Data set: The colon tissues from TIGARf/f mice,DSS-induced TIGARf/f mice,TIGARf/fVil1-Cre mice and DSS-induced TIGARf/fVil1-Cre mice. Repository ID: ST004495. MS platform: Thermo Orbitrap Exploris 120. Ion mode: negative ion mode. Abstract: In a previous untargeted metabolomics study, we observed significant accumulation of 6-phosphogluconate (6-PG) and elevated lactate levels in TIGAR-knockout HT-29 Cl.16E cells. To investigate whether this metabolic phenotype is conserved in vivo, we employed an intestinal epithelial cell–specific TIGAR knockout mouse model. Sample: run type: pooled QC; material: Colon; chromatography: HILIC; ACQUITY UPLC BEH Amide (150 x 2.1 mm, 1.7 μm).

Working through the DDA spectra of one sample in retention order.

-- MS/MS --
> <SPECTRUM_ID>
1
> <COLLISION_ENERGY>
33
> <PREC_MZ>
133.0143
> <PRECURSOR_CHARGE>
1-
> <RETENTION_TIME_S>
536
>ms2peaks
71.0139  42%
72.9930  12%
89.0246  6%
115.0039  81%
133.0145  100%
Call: Ion formula C4H5O5-; adduct and structure open.
Peak formulas, by exact mass: 71.0139 C3H3O2- (loss of CH2O3) | 72.9930 C2HO3- (loss of C2H4O2) | 89.0246 C3H5O3- (loss of CO2) | 115.0039 C4H3O4- (loss of H2O) | 133.0145 C4H5O5- precursor

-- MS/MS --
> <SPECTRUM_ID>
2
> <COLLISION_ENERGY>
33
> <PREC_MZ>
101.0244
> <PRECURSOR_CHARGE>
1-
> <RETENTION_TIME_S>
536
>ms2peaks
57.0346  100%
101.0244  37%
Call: Ion formula C4H5O3-; adduct and structure open.
Peak formulas, by exact mass: 57.0346 C3H5O- (loss of CO2) | 101.0244 C4H5O3- precursor

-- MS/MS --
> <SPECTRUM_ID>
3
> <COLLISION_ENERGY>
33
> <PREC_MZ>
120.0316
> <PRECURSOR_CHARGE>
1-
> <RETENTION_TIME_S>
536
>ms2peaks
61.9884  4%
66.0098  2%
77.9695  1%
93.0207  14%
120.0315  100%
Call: Ion formula C4H2N5-; adduct and structure open.

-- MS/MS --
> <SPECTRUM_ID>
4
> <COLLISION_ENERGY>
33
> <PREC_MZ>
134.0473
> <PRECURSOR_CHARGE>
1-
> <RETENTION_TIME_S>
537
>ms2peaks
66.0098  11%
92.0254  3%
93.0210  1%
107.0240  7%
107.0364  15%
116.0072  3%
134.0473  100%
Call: Ion formula C5H4N5-; adduct and structure open.
Peak formulas, by exact mass: 92.0254 C4H2N3- (loss of CH2N2) | 107.0364 C4H3N4- (loss of HCN) | 134.0473 C5H4N5- precursor

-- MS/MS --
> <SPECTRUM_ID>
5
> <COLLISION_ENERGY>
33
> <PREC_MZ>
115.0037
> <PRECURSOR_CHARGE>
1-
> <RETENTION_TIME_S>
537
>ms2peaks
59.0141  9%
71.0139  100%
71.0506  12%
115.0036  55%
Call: Ion formula C4H3O4-; adduct and structure open.
Peak formulas, by exact mass: 59.0141 C2H3O2- (loss of C2O2) | 71.0139 C3H3O2- (loss of CO2) | 115.0036 C4H3O4- precursor

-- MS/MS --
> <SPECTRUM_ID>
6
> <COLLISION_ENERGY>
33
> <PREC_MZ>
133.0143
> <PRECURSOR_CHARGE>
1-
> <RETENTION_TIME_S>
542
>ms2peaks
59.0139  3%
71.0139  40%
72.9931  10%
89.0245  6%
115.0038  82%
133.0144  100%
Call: Ion formula C4H5O5-; adduct and structure open.
Peak formulas, by exact mass: 59.0139 C2H3O2- (loss of C2H2O3) | 71.0139 C3H3O2- (loss of CH2O3) | 72.9931 C2HO3- (loss of C2H4O2) | 89.0245 C3H5O3- (loss of CO2) | 115.0038 C4H3O4- (loss of H2O) | 133.0144 C4H5O5- precursor

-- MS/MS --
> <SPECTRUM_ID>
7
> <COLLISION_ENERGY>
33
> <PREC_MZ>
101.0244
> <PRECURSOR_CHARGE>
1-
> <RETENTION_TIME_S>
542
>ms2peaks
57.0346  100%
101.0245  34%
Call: Ion formula C4H5O3-; adduct and structure open.
Peak formulas, by exact mass: 57.0346 C3H5O- (loss of CO2) | 101.0245 C4H5O3- precursor

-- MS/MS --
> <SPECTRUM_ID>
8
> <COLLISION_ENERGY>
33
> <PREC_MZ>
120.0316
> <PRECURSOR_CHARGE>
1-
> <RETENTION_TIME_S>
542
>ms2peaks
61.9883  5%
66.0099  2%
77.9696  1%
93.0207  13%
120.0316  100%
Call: Ion formula C4H2N5-; adduct and structure open.

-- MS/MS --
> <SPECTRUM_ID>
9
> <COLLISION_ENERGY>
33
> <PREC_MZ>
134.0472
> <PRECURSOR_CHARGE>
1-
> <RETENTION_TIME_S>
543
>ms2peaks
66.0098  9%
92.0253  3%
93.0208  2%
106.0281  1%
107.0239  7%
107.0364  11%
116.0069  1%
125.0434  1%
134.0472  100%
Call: Ion formula C5H4N5-; adduct and structure open.
Peak formulas, by exact mass: 92.0253 C4H2N3- (loss of CH2N2) | 106.0281 C4H2N4-• | 107.0364 C4H3N4- (loss of HCN) | 134.0472 C5H4N5- precursor

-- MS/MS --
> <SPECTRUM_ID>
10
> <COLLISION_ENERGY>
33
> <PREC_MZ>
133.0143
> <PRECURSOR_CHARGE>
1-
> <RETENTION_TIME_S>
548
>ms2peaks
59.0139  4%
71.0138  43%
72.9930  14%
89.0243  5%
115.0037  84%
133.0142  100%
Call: Ion formula C4H5O5-; adduct and structure open.
Peak formulas, by exact mass: 59.0139 C2H3O2- (loss of C2H2O3) | 71.0138 C3H3O2- (loss of CH2O3) | 72.9930 C2HO3- (loss of C2H4O2) | 89.0243 C3H5O3- (loss of CO2) | 115.0037 C4H3O4- (loss of H2O) | 133.0142 C4H5O5- precursor

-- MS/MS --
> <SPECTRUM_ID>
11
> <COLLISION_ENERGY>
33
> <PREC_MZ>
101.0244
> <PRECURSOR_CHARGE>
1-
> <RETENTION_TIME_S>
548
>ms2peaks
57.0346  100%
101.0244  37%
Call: Ion formula C4H5O3-; adduct and structure open.
Peak formulas, by exact mass: 57.0346 C3H5O- (loss of CO2) | 101.0244 C4H5O3- precursor

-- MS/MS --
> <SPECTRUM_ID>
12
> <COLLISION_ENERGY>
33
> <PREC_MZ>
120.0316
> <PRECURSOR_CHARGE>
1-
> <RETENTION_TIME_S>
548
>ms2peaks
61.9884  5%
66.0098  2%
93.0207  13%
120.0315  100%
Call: Ion formula C4H2N5-; adduct and structure open.
